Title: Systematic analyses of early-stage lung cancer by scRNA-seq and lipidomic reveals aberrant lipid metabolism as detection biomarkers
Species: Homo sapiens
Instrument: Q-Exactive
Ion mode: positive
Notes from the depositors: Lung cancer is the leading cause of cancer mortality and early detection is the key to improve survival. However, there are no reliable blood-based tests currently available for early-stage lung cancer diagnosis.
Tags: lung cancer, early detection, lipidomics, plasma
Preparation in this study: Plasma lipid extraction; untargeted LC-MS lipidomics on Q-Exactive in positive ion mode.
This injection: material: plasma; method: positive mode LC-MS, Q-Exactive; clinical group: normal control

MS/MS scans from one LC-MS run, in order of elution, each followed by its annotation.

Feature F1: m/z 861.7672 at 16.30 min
67.0551 ... 80 <C5H7+>, 69.0708 ... 61 <C5H9+>, 71.0864 ... 27 <C5H11+>, 79.0551 ... 21 <C6H7+>, 81.0707 ... 100 <C6H9+>, 83.0863 ... 48 <C6H11+>, 85.1020 ... 19 <C6H13+>, 93.0707 ... 28 <C7H9+>, 95.0863 ... 98 <C7H11+>, 97.1019 ... 34 <C7H13+>, 107.0861 ... 20 <C8H11+>, 109.1018 ... 46 <C8H13+>, 111.1175 ... 13 <C8H15+>, 121.1017 ... 35 <C9H13+>, 123.1174 ... 24 <C9H15+>, 135.1173 ... 28 <C10H15+>, 561.4893 ... 60, 562.4922 ... 45, 563.5042 ... 70, 564.5090 ... 41, 575.5048 ... 45, 576.5079 ... 33, 587.5054 ... 20, 588.5063 ... 16 <C37H66NO4+>, 589.5196 ... 33, 590.5228 ... 20 <C37H68NO4+>, 601.5200 ... 33, 602.5239 ... 27
Call: Ion formula C53H101N2O6+; adduct and structure open. This ion alone may not settle the call.

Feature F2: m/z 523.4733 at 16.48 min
55.0551 ... 2 <C4H7+>, 57.0709 ... 37 <C4H9+>, 59.0613 ... 4, 67.0551 ... 14 <C5H7+>, 69.0708 ... 10 <C5H9+>, 71.0864 ... 40 <C5H11+>, 73.0292 ... 4 <C3H5O2+>, 81.0707 ... 19 <C6H9+>, 83.0862 ... 12 <C6H11+>, 85.1020 ... 25 <C6H13+>, 88.1129 ... 5, 89.0606 ... 2, 91.9292 ... 5, 91.9348 ... 2, 95.0862 ... 35 <C7H11+>, 97.1019 ... 8 <C7H13+>, 109.1018 ... 16 <C8H13+>, 111.1173 ... 2 <C8H15+>, 123.1174 ... 6 <C9H15+>, 137.1332 ... 2 <C10H17+>, 165.0038 ... 1, 184.0739 ... 4, 193.1949 ... 1, 211.2062 ... 5 <C14H27O+>, 239.2384 ... 5 <C16H31O+>, 333.3132 ... 1, 400.7379 ... 1, 523.4738 ... 100 <C33H63O4+ (precursor)>
Call: Ion formula C33H63O4+; adduct and structure open. Class: Glycerolipids.

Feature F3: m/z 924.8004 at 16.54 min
67.0551 ... 31 <C5H7+>, 69.0708 ... 21 <C5H9+>, 71.0864 ... 18 <C5H11+>, 79.0551 ... 16 <C6H7+>, 81.0707 ... 39 <C6H9+>, 83.0863 ... 21 <C6H11+>, 85.1020 ... 12 <C6H13+>, 91.0550 ... 22 <C7H7+>, 93.0706 ... 17 <C7H9+>, 95.0863 ... 42 <C7H11+>, 97.1018 ... 12 <C7H13+>, 105.0707 ... 13 <C8H9+>, 107.0863 ... 10 <C8H11+>, 109.1018 ... 21 <C8H13+>, 117.0704 ... 8 <C9H9+>, 119.0860 ... 14 <C9H11+>, 121.1017 ... 16 <C9H13+>, 123.1173 ... 9 <C9H15+>, 131.0860 ... 11 <C10H11+>, 133.1016 ... 9 <C10H13+>, 135.1172 ... 11 <C10H15+>, 203.1801 ... 9 <C15H23+>, 313.2495 ... 11, 577.5206 ... 100 <C37H69O4+>, 578.5235 ... 26, 603.5364 ... 16 <C39H71O4+>, 625.5200 ... 14 <C41H69O4+>, 651.5381 ... 15 <C43H71O4+>
Call: Best ion formula, uncertain: C59H106NO6+.

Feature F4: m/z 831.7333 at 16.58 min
67.0551 ... 22 <C5H7+>, 69.0707 ... 22 <C5H9+>, 71.0864 ... 13 <C5H11+>, 81.0707 ... 31 <C6H9+>, 85.1019 ... 9 <C6H13+>, 86.0973 ... 28 <C5H12N+>, 88.1127 ... 8 <C5H14N+>, 91.9310 ... 44, 95.0862 ... 33 <C7H11+>, 97.1015 ... 5 <C7H13+>, 107.0864 ... 7 <C8H11+>, 109.1017 ... 24 <C8H13+>, 121.1015 ... 9 <C9H13+>, 123.1174 ... 8 <C9H15+>, 184.0739 ... 100, 225.9418 ... 6, 250.9617 ... 6, 430.2394 ... 6, 529.1470 ... 8, 551.5016 ... 22, 575.5057 ... 33, 576.4979 ... 7, 577.5222 ... 10, 729.0332 ... 6, 755.7315 ... 6, 790.4206 ... 6, 795.4175 ... 6, 831.7216 ... 10
Call: [M+H]+ of SM 43:0;O2, C48H99N2O6P (rule-based lipid annotation). Sum composition; the individual chains are not resolved.

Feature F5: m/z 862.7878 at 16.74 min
67.0552 ... 66 <C5H7+>, 69.0708 ... 49 <C5H9+>, 71.0865 ... 46 <C5H11+>, 79.0551 ... 16 <C6H7+>, 81.0707 ... 81 <C6H9+>, 83.0863 ... 50 <C6H11+>, 85.1019 ... 32 <C6H13+>, 91.9280 ... 13, 91.9345 ... 15, 93.0709 ... 19 <C7H9+>, 95.0863 ... 94 <C7H11+>, 97.1019 ... 32 <C7H13+>, 107.0862 ... 14 <C8H11+>, 109.1019 ... 48 <C8H13+>, 121.1019 ... 36 <C9H13+>, 123.1176 ... 27 <C9H15+>, 135.1169 ... 24 <C10H15+>, 149.1334 ... 7 <C11H17+>, 563.5048 ... 92 <C36H67O4+>, 564.5077 ... 23, 565.5206 ... 66 <C36H69O4+>, 566.5212 ... 17, 575.5046 ... 69 <C37H67O4+>, 576.5037 ... 12 <C36H66NO4+>, 577.5218 ... 49 <C37H69O4+>, 589.5203 ... 100 <C38H69O4+>, 590.5211 ... 34, 603.5332 ... 23 <C39H71O4+>
Call: Ion formula C54H104NO6+; adduct and structure open. Class: Glycerolipids.
